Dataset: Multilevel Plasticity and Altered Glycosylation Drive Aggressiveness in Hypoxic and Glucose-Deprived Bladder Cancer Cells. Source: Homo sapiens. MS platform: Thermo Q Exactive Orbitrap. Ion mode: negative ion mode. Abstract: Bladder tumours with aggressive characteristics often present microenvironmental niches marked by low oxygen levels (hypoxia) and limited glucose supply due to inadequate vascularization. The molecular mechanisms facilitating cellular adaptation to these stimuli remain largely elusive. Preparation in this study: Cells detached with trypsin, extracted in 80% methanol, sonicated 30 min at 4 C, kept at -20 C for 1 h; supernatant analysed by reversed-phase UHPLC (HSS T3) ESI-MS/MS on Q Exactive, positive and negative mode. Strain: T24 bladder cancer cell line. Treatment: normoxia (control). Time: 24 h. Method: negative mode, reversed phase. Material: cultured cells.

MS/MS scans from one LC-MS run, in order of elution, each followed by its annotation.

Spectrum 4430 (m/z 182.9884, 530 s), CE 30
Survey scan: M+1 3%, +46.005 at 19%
mz: 112.9847, int: 1.000 (C2F3O2- loss of CHF3); mz: 68.9946, int: 0.575 (CF3-)
Best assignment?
Ion formula C3HF6O2-; adduct and structure open. Class: Organooxygen compounds.

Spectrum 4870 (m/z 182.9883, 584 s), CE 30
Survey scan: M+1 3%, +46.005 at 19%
mz: 112.9848, int: 1.000 (C2F3O2- loss of CHF3); mz: 68.9946, int: 0.614 (CF3-)
Best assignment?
Ion formula C3HF6O2-; adduct and structure open. Class: Organooxygen compounds.

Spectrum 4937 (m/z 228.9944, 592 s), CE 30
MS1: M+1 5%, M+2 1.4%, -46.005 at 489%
mz: 112.9848, int: 1.000 (C2F3O2-); mz: 68.9944, int: 0.328 (CF3-); mz: 182.9884, int: 0.221 (C3HF6O2- loss of CH2O2); mz: 164.9359, int: 0.091; mz: 164.8824, int: 0.075; mz: 108.9403, int: 0.045
What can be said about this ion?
Ion formula C4H3F6O4-; adduct and structure open. Class: Organooxygen compounds.

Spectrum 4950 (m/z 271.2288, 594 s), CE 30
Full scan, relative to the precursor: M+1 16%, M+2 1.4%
mz: 271.2289, int: 1.000 (C16H31O3- precursor); mz: 225.2227, int: 0.789 (C15H29O- loss of CH2O2); mz: 223.2072, int: 0.060 (C15H27O- loss of CH4O2); mz: 226.2261, int: 0.030
Identity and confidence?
Ion formula C16H31O3-; adduct and structure open. Class: Fatty Acyls.

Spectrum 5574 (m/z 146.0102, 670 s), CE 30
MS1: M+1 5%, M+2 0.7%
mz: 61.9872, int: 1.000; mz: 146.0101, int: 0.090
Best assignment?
Ion formula C4H4NO5-; adduct and structure open.

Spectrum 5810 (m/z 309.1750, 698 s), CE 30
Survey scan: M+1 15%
mz: 309.1754, int: 1.000 (C14H29O5S- precursor); mz: 96.9591, int: 0.715 (HO4S-); mz: 122.9745, int: 0.031 (C2H3O4S-); mz: 164.9861, int: 0.026; mz: 164.9746, int: 0.024; mz: 79.9559, int: 0.024; mz: 153.8869, int: 0.022
Identity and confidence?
C14H29O5S-; most likely C14H30O5S as [M-H]-. No structure assigned. Class: Organic sulfuric acids and derivatives.
Possible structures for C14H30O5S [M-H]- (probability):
O=S(=O)(O)OCCCCCCCCCCCCCCO (in silico), p=0.11
2-hydroxytetradecyl hydrogen sulfate, CCCCCCCCCCCCC(O)COS(=O)(=O)O, p=0.09
C12-ae1s (tentative), CCCCCCCCCCCCOCCOS(=O)(=O)O, p=0.08
none of these, p=0.72

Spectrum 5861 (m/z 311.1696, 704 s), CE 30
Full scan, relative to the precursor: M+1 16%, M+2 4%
mz: 311.1699, int: 1.000 (C17H27O3S- precursor); mz: 183.0120, int: 0.292 (C8H7O3S-); mz: 184.0199, int: 0.054; mz: 164.9821, int: 0.013; mz: 149.9094, int: 0.012; mz: 165.0351, int: 0.011; mz: 119.0490, int: 0.009
Identity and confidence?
C17H27O3S-; most likely C17H28O3S as [M-H]-. No structure assigned. Class: Benzene and substituted derivatives.
Possible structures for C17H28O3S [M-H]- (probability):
4-undecan-3-ylbenzenesulfonic acid, CCCCCCCCC(CC)c1ccc(S(=O)(=O)O)cc1, p=0.13
4-undecan-6-ylbenzenesulfonic acid, CCCCCC(CCCCC)c1ccc(S(=O)(=O)O)cc1, p=0.11
C11-LAS, CCCCCCC(CCCC)c1ccc(S(=O)(=O)O)cc1, p=0.07
4-undecan-2-ylbenzenesulfonic acid, CCCCCCCCCC(C)c1ccc(S(=O)(=O)O)cc1, p=0.07
none of these, p=0.62

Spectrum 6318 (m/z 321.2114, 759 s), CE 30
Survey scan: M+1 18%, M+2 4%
mz: 96.9591, int: 1.000 (HO4S-); mz: 321.2106, int: 0.896 (C16H33O4S- precursor); mz: 165.0681, int: 0.082; mz: 80.9636, int: 0.078 (HO3S-); mz: 99.9205, int: 0.064; mz: 78.8750, int: 0.059
Which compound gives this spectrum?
C16H33O4S-; most likely C16H34O4S as [M-H]-. No structure assigned.

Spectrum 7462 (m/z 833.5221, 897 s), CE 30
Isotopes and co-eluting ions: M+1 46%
mz: 78.9579, int: 1.000 (O3P-); mz: 253.2185, int: 0.818; mz: 281.2495, int: 0.752 (C18H33O2-); mz: 241.0130, int: 0.429; mz: 96.9684, int: 0.211 (H2O4P-); mz: 152.9956, int: 0.188 (C3H6O5P-); mz: 165.0619, int: 0.171; mz: 788.0776, int: 0.139; mz: 564.2694, int: 0.130; mz: 589.3569, int: 0.119; mz: 165.1112, int: 0.110 (C7H17O4-); mz: 509.7237, int: 0.100; mz: 82.9792, int: 0.092; mz: 175.9563, int: 0.086; mz: 69.9030, int: 0.083; mz: 61.9870, int: 0.083; mz: 79.9518, int: 0.080
Annotation?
phosphatidylinositol; PI 16:1_18:1; C43H79O13P; [M-H]-.

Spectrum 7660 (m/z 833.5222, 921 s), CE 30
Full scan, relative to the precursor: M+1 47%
mz: 281.2499, int: 1.000; mz: 78.9579, int: 0.910 (O3P-); mz: 253.2184, int: 0.883; mz: 241.0120, int: 0.410; mz: 152.9961, int: 0.196 (C3H6O5P-); mz: 96.9688, int: 0.176 (H2O4P-); mz: 165.0748, int: 0.160 (C6H13O5-); mz: 788.3150, int: 0.130; mz: 656.9655, int: 0.125; mz: 341.3434, int: 0.118 (C22H45O2-); mz: 593.4786, int: 0.114; mz: 245.9181, int: 0.109; mz: 61.9871, int: 0.095; mz: 239.9084, int: 0.093
Which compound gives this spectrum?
Fragments are those of a phosphatidylinositol. Mass fits PI 16:1_18:1, C43H79O13P, as [M-H]-.
